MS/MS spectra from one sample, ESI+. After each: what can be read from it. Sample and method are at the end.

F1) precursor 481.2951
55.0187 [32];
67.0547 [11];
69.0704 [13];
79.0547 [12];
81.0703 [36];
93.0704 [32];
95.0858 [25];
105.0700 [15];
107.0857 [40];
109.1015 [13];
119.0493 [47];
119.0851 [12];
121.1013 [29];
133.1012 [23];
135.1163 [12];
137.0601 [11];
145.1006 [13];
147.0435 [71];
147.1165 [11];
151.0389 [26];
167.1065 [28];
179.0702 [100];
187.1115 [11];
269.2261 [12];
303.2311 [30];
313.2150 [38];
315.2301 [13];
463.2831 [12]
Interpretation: Precursor ion composition C30H41O5+; no structure assigned. tR 7.5 min.
Peaks: 55.0187 C3H3O+ | 67.0547 C5H7+ | 69.0704 C5H9+ | 79.0547 C6H7+ | 81.0703 C6H9+ | 93.0704 C7H9+ | 95.0858 C7H11+ | 105.0700 C8H9+ | 107.0857 C8H11+ | 109.1015 C8H13+ | 119.0493 C8H7O+ | 119.0851 C9H11+ | 121.1013 C9H13+ | 133.1012 C10H13+ | 135.1163 C10H15+ | 137.0601 C8H9O2+ | 145.1006 C11H13+ | 147.0435 C9H7O2+ | 147.1165 C11H15+ | 151.0389 C8H7O3+ | 167.1065 C10H15O2+ | 179.0702 C10H11O3+ | 187.1115 C13H15O+ | 269.2261 C20H29+ | 303.2311 C20H31O2+ | 463.2831 C30H39O4+

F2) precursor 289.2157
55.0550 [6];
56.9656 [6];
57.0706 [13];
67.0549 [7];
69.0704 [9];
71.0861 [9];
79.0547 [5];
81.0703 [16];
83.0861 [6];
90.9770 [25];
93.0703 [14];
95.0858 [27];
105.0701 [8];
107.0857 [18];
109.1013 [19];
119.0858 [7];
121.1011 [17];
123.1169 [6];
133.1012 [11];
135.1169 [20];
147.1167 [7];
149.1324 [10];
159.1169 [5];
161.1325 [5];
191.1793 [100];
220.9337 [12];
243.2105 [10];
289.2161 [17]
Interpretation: The ion is C19H29O2+. (p = 1.00). tR 7.5 min.
Peaks: 55.0550 C4H7+ | 57.0706 C4H9+ | 67.0549 C5H7+ | 69.0704 C5H9+ | 71.0861 C5H11+ | 79.0547 C6H7+ | 81.0703 C6H9+ | 83.0861 C6H11+ | 93.0703 C7H9+ | 95.0858 C7H11+ | 105.0701 C8H9+ | 107.0857 C8H11+ | 109.1013 C8H13+ | 119.0858 C9H11+ | 121.1011 C9H13+ | 123.1169 C9H15+ | 133.1012 C10H13+ | 135.1169 C10H15+ | 147.1167 C11H15+ | 149.1324 C11H17+ | 159.1169 C12H15+ | 161.1325 C12H17+ | 191.1793 C14H23+ | 243.2105 C18H27+ | 289.2161 C19H29O2+ precursor

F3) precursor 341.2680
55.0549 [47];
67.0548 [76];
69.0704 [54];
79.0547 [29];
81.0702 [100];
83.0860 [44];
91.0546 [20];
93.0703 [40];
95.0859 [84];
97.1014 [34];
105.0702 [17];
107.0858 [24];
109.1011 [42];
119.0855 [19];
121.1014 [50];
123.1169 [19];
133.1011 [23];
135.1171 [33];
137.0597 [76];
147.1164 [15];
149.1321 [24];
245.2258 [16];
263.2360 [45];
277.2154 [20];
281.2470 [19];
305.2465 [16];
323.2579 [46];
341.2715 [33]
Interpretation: Level 3: related to the [M+CH3OH+H]+ ion of Nephromopsic acid, CCCCCCCCCCCCCC1OC(=O)C(C)C1C(=O)O, with -H2O (-18.0106 Da). That gives C20H37O4+. The link is tentative. tR 7.5 min.
Peaks: 55.0549 C4H7+ | 67.0548 C5H7+ | 69.0704 C5H9+ | 79.0547 C6H7+ | 81.0702 C6H9+ | 83.0860 C6H11+ | 91.0546 C7H7+ | 93.0703 C7H9+ | 95.0859 C7H11+ | 97.1014 C7H13+ | 105.0702 C8H9+ | 107.0858 C8H11+ | 109.1011 C8H13+ | 119.0855 C9H11+ | 121.1014 C9H13+ | 123.1169 C9H15+ | 133.1011 C10H13+ | 135.1171 C10H15+ | 137.0597 C8H9O2+ | 147.1164 C11H15+ | 149.1321 C11H17+ | 245.2258 C18H29+ | 281.2470 C18H33O2+ | 305.2465 C20H33O2+ | 323.2579 C20H35O3+ | 341.2715 C20H37O4+ precursor

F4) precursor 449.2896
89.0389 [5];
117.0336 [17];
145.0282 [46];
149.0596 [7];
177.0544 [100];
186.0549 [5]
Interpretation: C26H41O6+; most likely C26H40O6 as [M+H]+. No structure assigned. Class: Cinnamic acids and derivatives. (p = 1.00). tR 7.6 min.
Possible structures for C26H40O6 [M+H]+ (probability): 16-feruloyloxypalmitic acid, COc1cc(C=CC(=O)OCCCCCCCCCCCCCCCC(=O)O)ccc1O, p=0.48 | COC(=O)CCCCCCCCCCCCCCOC(=O)C=Cc1ccc(O)c(OC)c1 (in silico), p=0.03 | none of these, p=0.49
Peaks: 89.0389 C7H5+ | 117.0336 C8H5O+ | 145.0282 C9H5O2+ | 149.0596 C9H9O2+ | 177.0544 C10H9O3+

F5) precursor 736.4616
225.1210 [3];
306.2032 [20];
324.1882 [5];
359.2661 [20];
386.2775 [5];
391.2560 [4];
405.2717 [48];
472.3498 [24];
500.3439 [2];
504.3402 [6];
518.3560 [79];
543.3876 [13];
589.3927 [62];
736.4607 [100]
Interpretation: C39H63N5NaO7+; most likely C39H63N5O7 as [M+Na]+. No structure assigned. (p = 0.92). tR 7.6 min.
Possible structures for C39H63N5O7 [M+Na]+ (probability): Scopularide C, CCCCCCC(C)CC(C)C1CC(=O)NCC(=O)NC(C(C)C)C(=O)NC(CC(C)C)C(=O)NC(C)C(=O)NC(Cc2ccccc2)C(=O)O1, p=0.45 | CCCCCCCCCC(C)C1CC(=O)NCC(=O)NC(C(C)C)C(=O)NC(CC(C)C)C(=O)NC(C)C(=O)NC(Cc2ccccc2)C(=O)O1 (in silico), p=0.03 | none of these, p=0.52
Peaks: 324.1882 C11H26N5O6+ | 543.3876 C29H52N4NaO4+ | 589.3927 C30H54N4NaO6+ | 736.4607 C39H63N5NaO7+ precursor

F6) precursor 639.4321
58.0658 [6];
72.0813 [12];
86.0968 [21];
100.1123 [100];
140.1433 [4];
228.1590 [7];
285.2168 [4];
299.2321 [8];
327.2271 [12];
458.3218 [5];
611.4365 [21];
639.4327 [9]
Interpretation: C33H59N4O8+; most likely C33H58N4O8 as [M+H]+. No structure assigned. Class: Peptidomimetics. (p = 0.99). tR 7.6 min.
Possible structures for C33H58N4O8 [M+H]+ (probability): Sporidesmolide-I, CC(C)CC1N=C(O)C(C(C)C)N=C(O)C(C(C)C)OC(=O)C(CC(C)C)N(C)C(=O)C(C(C)C)N=C(O)C(C(C)C)OC1=O, p=0.30 | CC(C)CC1NC(=O)C(C(C)C)NC(=O)CC(C)COC(=O)C(CC(C)C)N(C)C(=O)C(C(C)C)NC(=O)C(C(C)C)OC1=O, p=0.15 | none of these, p=0.55
Peaks: 58.0658 C3H8N+ | 72.0813 C4H10N+ | 86.0968 C5H12N+ | 100.1123 C6H14N+ | 228.1590 C12H22NO3+ | 285.2168 C15H29N2O3+ | 299.2321 C16H31N2O3+ | 327.2271 C17H31N2O4+ | 458.3218 C23H44N3O6+ | 611.4365 C32H59N4O7+ | 639.4327 C33H59N4O8+ precursor

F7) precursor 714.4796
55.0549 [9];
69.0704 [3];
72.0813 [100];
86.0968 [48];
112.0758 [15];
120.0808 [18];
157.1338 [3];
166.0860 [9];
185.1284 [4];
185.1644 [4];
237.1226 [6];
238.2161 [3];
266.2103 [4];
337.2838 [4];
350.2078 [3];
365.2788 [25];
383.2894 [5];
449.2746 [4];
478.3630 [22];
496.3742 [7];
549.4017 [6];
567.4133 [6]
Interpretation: C39H64N5O7+; most likely C39H63N5O7 as [M+H]+. No structure assigned. (p = 0.98). tR 7.6 min.
Possible structures for C39H63N5O7 [M+H]+ (probability): Scopularide C, CCCCCCC(C)CC(C)C1CC(=O)NCC(=O)NC(C(C)C)C(=O)NC(CC(C)C)C(=O)NC(C)C(=O)NC(Cc2ccccc2)C(=O)O1, p=0.30 | CCCCCCCCCC(C)C1CC(=O)NCC(=O)NC(C(C)C)C(=O)NC(CC(C)C)C(=O)NC(C)C(=O)NC(Cc2ccccc2)C(=O)O1 (in silico), p=0.07 | none of these, p=0.63
Peaks: 55.0549 C4H7+ | 72.0813 C4H10N+ | 86.0968 C5H12N+ | 112.0758 C6H10NO+ | 120.0808 C8H10N+ | 166.0860 C9H12NO2+ | 185.1284 C9H17N2O2+ | 478.3630 C27H48N3O4+ | 496.3742 C27H50N3O5+ | 549.4017 C30H53N4O5+ | 567.4133 C30H55N4O6+

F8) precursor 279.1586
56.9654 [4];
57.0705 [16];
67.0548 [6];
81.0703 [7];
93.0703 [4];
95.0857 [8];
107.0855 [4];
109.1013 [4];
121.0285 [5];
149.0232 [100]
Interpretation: Tentative: Dibutyl phthalate (C16H22O4, [M+H]+), CCCCOC(=O)c1ccccc1C(=O)OCCCC, or a close isomer. Alternative with the same formula: O=C1CCC2(CC1)OOC1(O2)C2CC3CC(C2)CC1C3. Belongs to Benzenoids > Benzene and substituted derivatives. tR 7.6 min.
Peaks: 57.0705 C4H9+ | 67.0548 C5H7+ | 81.0703 C6H9+ | 95.0857 C7H11+ | 109.1013 C8H13+ | 121.0285 C7H5O2+ | 149.0232 C8H5O3+

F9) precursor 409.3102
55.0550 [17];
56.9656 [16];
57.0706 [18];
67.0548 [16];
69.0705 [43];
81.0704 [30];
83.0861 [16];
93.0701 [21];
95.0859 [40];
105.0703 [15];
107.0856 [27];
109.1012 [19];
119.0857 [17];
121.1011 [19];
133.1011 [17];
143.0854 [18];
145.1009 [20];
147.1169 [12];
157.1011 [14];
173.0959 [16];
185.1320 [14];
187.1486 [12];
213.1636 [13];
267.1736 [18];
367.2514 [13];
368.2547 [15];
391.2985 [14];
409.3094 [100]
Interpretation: The ion is C28H41O2+. (p = 1.00). tR 7.6 min.
Peaks: 55.0550 C4H7+ | 57.0706 C4H9+ | 67.0548 C5H7+ | 69.0705 C5H9+ | 81.0704 C6H9+ | 83.0861 C6H11+ | 93.0701 C7H9+ | 95.0859 C7H11+ | 105.0703 C8H9+ | 107.0856 C8H11+ | 109.1012 C8H13+ | 119.0857 C9H11+ | 121.1011 C9H13+ | 133.1011 C10H13+ | 143.0854 C11H11+ | 145.1009 C11H13+ | 147.1169 C11H15+ | 157.1011 C12H13+ | 173.0959 C12H13O+ | 185.1320 C14H17+ | 187.1486 C14H19+ | 213.1636 C16H21+ | 267.1736 C19H23O+ | 391.2985 C28H39O+ | 409.3094 C28H41O2+ precursor

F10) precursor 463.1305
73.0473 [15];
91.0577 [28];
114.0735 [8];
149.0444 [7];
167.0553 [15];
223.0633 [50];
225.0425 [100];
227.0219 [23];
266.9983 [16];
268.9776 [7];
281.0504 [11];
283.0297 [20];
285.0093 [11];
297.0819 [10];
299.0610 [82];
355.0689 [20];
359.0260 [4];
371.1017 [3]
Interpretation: Level 2: C23H25F3N2O5S | [M+H-2H2O]+ | CC1CN(c2ccc(OC(F)(F)F)cc2)CC(C)N1S(=O)(=O)c1cccc2c1CC(C(=O)O)C2 Regioisomers cannot be ruled out by MS2. tR 7.7 min.
Peaks: 91.0577 C4H11S+ | 281.0504 C16H11NO2S+• | 283.0297 C15H9NO3S+• | 297.0819 C20H10FN2+ | 299.0610 C16H13NO3S+• | 355.0689 C19H10F3N2O2+

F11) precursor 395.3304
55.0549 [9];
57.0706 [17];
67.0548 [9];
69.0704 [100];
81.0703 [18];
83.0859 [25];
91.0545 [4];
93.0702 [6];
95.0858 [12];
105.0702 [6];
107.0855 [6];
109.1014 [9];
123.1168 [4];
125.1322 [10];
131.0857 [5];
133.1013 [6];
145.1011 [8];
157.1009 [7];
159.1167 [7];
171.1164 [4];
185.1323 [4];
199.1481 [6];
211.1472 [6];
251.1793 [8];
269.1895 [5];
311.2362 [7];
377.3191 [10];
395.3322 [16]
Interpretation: Level 3: related to the [M+H]+ ion of ergocalciferol, C=C1CCC(O)CC1=CC=C1CCCC2(C)C1CCC2C(C)C=CC(C)C(C)C, with -H2 (-2.0157 Da). Ion C28H43O+, neutral C28H42O. Likely change: two fewer hydrogens (one more ring or double bond). The link is tentative. tR 7.7 min.
Peaks: 55.0549 C4H7+ | 57.0706 C4H9+ | 67.0548 C5H7+ | 69.0704 C5H9+ | 81.0703 C6H9+ | 83.0859 C6H11+ | 91.0545 C7H7+ | 93.0702 C7H9+ | 95.0858 C7H11+ | 105.0702 C8H9+ | 107.0855 C8H11+ | 109.1014 C8H13+ | 123.1168 C9H15+ | 125.1322 C9H17+ | 131.0857 C10H11+ | 133.1013 C10H13+ | 145.1011 C11H13+ | 157.1009 C12H13+ | 159.1167 C12H15+ | 171.1164 C13H15+ | 185.1323 C14H17+ | 199.1481 C15H19+ | 251.1793 C19H23+ | 377.3191 C28H41+ | 395.3322 C28H43O+ precursor

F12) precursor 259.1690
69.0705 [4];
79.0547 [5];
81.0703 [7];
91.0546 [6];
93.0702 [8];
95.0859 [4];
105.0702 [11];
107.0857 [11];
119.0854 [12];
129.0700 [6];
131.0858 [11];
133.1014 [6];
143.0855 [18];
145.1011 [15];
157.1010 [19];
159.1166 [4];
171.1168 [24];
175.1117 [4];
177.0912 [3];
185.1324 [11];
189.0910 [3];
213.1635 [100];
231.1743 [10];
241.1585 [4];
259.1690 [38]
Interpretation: The ion is C17H23O2+. (p = 1.00). tR 7.7 min.
Peaks: 69.0705 C5H9+ | 79.0547 C6H7+ | 81.0703 C6H9+ | 91.0546 C7H7+ | 93.0702 C7H9+ | 95.0859 C7H11+ | 105.0702 C8H9+ | 107.0857 C8H11+ | 119.0854 C9H11+ | 129.0700 C10H9+ | 131.0858 C10H11+ | 133.1014 C10H13+ | 143.0855 C11H11+ | 145.1011 C11H13+ | 157.1010 C12H13+ | 159.1166 C12H15+ | 171.1168 C13H15+ | 185.1324 C14H17+ | 213.1635 C16H21+ | 231.1743 C16H23O+ | 241.1585 C17H21O+ | 259.1690 C17H23O2+ precursor

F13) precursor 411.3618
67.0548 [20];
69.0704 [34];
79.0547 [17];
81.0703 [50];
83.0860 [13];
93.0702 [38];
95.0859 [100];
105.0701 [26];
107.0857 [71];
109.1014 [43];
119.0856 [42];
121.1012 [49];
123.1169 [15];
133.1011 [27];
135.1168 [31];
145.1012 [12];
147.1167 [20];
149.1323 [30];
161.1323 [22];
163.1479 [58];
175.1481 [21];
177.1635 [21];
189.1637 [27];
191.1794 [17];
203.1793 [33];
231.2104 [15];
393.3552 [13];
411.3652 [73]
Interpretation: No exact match. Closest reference: Katonic acid methyl ester, COC(=O)C1(C)CCC2(C)CCC3(C)C(=CCC4C5(C)CCC(O)C(C)(C)C5CCC43C)C2C1 ([M+H-H2O]+ 453.3727), shifted by -42.0106 (-C2H2O). That gives C29H47O+. tR 7.8 min.
Peaks: 67.0548 C5H7+ | 69.0704 C5H9+ | 79.0547 C6H7+ | 81.0703 C6H9+ | 83.0860 C6H11+ | 93.0702 C7H9+ | 95.0859 C7H11+ | 105.0701 C8H9+ | 107.0857 C8H11+ | 109.1014 C8H13+ | 119.0856 C9H11+ | 121.1012 C9H13+ | 123.1169 C9H15+ | 133.1011 C10H13+ | 135.1168 C10H15+ | 145.1012 C11H13+ | 147.1167 C11H15+ | 149.1323 C11H17+ | 161.1323 C12H17+ | 163.1479 C12H19+ | 175.1481 C13H19+ | 177.1635 C13H21+ | 189.1637 C14H21+ | 191.1794 C14H23+ | 203.1793 C15H23+ | 231.2104 C17H27+ | 411.3652 C29H47O+ precursor

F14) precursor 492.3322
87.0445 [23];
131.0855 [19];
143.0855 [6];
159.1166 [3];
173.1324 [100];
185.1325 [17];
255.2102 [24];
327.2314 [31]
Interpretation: C28H46NO6+; most likely C28H42O6 as [M+NH4]+. No structure assigned. Class: Prenol lipids. (p = 0.97). tR 7.8 min.
Possible structures for C28H42O6 [M+NH4]+ (probability): CC(=O)OCCOCCOCCOC(=O)C1(C)CCCC2(C)c3ccc(C(C)C)cc3CCC12 (in silico), p=0.21 | none of these, p=0.79
Peaks: 87.0445 C4H7O2+ | 131.0855 C10H11+ | 143.0855 C11H11+ | 173.1324 C13H17+ | 185.1325 C14H17+ | 255.2102 C19H27+ | 327.2314 C22H31O2+

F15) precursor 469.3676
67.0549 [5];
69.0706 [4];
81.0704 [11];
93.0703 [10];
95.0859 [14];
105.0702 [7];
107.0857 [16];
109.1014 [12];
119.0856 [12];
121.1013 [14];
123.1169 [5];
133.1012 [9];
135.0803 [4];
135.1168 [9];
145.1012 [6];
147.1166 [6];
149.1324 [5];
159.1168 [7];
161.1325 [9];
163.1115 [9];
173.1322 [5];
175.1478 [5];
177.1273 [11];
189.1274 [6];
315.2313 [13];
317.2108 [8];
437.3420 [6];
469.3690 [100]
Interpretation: C31H49O3+; most likely C31H48O3 as [M+H]+. No structure assigned. Class: Prenol lipids. (p = 0.82). tR 7.8 min.
Peaks: 67.0549 C5H7+ | 69.0706 C5H9+ | 81.0704 C6H9+ | 93.0703 C7H9+ | 95.0859 C7H11+ | 105.0702 C8H9+ | 107.0857 C8H11+ | 109.1014 C8H13+ | 119.0856 C9H11+ | 121.1013 C9H13+ | 123.1169 C9H15+ | 133.1012 C10H13+ | 135.0803 C9H11O+ | 135.1168 C10H15+ | 145.1012 C11H13+ | 147.1166 C11H15+ | 149.1324 C11H17+ | 159.1168 C12H15+ | 161.1325 C12H17+ | 163.1115 C11H15O+ | 173.1322 C13H17+ | 175.1478 C13H19+ | 177.1273 C12H17O+ | 189.1274 C13H17O+ | 315.2313 C21H31O2+ | 317.2108 C20H29O3+ | 437.3420 C30H45O2+ | 469.3690 C31H49O3+ precursor

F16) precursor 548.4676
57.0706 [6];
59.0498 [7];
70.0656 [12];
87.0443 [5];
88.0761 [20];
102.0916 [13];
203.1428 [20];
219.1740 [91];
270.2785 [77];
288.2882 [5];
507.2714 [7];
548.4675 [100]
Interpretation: Level 4: C34H62NO4+. tR 7.8 min.
Peaks: 57.0706 C4H9+ | 59.0498 C3H7O+ | 87.0443 C4H7O2+ | 203.1428 C14H19O+ | 219.1740 C15H23O+ | 270.2785 C17H36NO+ | 548.4675 C34H62NO4+ precursor

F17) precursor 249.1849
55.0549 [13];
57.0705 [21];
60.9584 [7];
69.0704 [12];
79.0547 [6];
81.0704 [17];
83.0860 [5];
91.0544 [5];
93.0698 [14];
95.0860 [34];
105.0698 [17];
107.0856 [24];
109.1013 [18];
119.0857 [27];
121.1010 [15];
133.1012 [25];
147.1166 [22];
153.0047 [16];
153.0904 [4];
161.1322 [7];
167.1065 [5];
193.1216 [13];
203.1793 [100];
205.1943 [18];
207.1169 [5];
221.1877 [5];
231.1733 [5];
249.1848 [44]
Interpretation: C16H25O2+; most likely C16H24O2 as [M+H]+. No structure assigned. (p = 0.89). tR 7.9 min.
Peaks: 55.0549 C4H7+ | 57.0705 C4H9+ | 69.0704 C5H9+ | 79.0547 C6H7+ | 81.0704 C6H9+ | 83.0860 C6H11+ | 91.0544 C7H7+ | 93.0698 C7H9+ | 95.0860 C7H11+ | 105.0698 C8H9+ | 107.0856 C8H11+ | 109.1013 C8H13+ | 119.0857 C9H11+ | 121.1010 C9H13+ | 133.1012 C10H13+ | 147.1166 C11H15+ | 153.0904 C9H13O2+ | 161.1322 C12H17+ | 167.1065 C10H15O2+ | 193.1216 C12H17O2+ | 203.1793 C15H23+ | 205.1943 C15H25+ | 249.1848 C16H25O2+ precursor

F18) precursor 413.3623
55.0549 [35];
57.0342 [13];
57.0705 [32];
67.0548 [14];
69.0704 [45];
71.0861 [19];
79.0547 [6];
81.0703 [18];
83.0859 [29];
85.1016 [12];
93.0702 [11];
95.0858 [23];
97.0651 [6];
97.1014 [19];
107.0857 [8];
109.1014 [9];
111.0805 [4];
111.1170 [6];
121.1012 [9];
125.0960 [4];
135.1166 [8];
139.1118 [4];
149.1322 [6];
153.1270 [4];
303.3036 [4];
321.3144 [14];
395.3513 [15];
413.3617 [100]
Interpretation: The ion is C25H49O4+. (p = 1.00). tR 7.9 min.
Peaks: 55.0549 C4H7+ | 57.0342 C3H5O+ | 57.0705 C4H9+ | 67.0548 C5H7+ | 69.0704 C5H9+ | 71.0861 C5H11+ | 79.0547 C6H7+ | 81.0703 C6H9+ | 83.0859 C6H11+ | 85.1016 C6H13+ | 93.0702 C7H9+ | 95.0858 C7H11+ | 97.0651 C6H9O+ | 97.1014 C7H13+ | 107.0857 C8H11+ | 109.1014 C8H13+ | 111.0805 C7H11O+ | 111.1170 C8H15+ | 121.1012 C9H13+ | 125.0960 C8H13O+ | 135.1166 C10H15+ | 139.1118 C9H15O+ | 149.1322 C11H17+ | 153.1270 C10H17O+ | 321.3144 C22H41O+ | 395.3513 C25H47O3+ | 413.3617 C25H49O4+ precursor

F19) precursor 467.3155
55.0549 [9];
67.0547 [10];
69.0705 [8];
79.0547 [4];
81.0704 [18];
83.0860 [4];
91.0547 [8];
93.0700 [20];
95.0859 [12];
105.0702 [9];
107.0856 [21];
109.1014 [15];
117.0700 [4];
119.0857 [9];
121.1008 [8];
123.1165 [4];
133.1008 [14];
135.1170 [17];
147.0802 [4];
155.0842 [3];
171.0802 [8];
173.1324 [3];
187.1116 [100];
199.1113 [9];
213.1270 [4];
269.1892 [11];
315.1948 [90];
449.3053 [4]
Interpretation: C30H43O4+; most likely C30H42O4 as [M+H]+. No structure assigned. Class: Prenol lipids. (p = 0.75). tR 7.9 min.
Peaks: 55.0549 C4H7+ | 67.0547 C5H7+ | 69.0705 C5H9+ | 79.0547 C6H7+ | 81.0704 C6H9+ | 91.0547 C7H7+ | 93.0700 C7H9+ | 95.0859 C7H11+ | 105.0702 C8H9+ | 107.0856 C8H11+ | 109.1014 C8H13+ | 119.0857 C9H11+ | 121.1008 C9H13+ | 133.1008 C10H13+ | 135.1170 C10H15+ | 147.0802 C10H11O+ | 171.0802 C12H11O+ | 187.1116 C13H15O+ | 199.1113 C14H15O+ | 213.1270 C15H17O+ | 269.1892 C19H25O+ | 315.1948 C20H27O3+ | 449.3053 C30H41O3+

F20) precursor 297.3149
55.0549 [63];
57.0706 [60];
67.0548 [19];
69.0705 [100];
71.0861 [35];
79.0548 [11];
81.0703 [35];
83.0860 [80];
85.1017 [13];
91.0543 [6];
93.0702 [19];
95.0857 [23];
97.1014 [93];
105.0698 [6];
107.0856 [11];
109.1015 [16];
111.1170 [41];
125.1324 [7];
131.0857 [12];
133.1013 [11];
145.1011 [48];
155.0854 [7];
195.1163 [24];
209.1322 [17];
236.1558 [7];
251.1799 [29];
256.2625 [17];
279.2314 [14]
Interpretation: The ion is C20H41O+. (p = 1.00). tR 8.0 min.
Possible structures for C20H40O [M+H]+ (probability): phytol, CC(=CCO)CCCC(C)CCCC(C)CCCC(C)C, p=0.30 | none of these, p=0.70
Peaks: 55.0549 C4H7+ | 57.0706 C4H9+ | 67.0548 C5H7+ | 69.0705 C5H9+ | 71.0861 C5H11+ | 81.0703 C6H9+ | 83.0860 C6H11+ | 85.1017 C6H13+ | 95.0857 C7H11+ | 97.1014 C7H13+ | 109.1015 C8H13+ | 111.1170 C8H15+ | 125.1324 C9H17+

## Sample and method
Instrument: Q Exactive Plus
This injection: extract: methanol/dichloromethane/ethyl acetate/acetonitrile 1:1:1:1; method: C18 reverse phase, positive mode, Q Exactive Plus; material: backyard soil; setting: city: Ladera Ranch; state: CA
Study: Universtiy of Oklahoma USA soils 2019
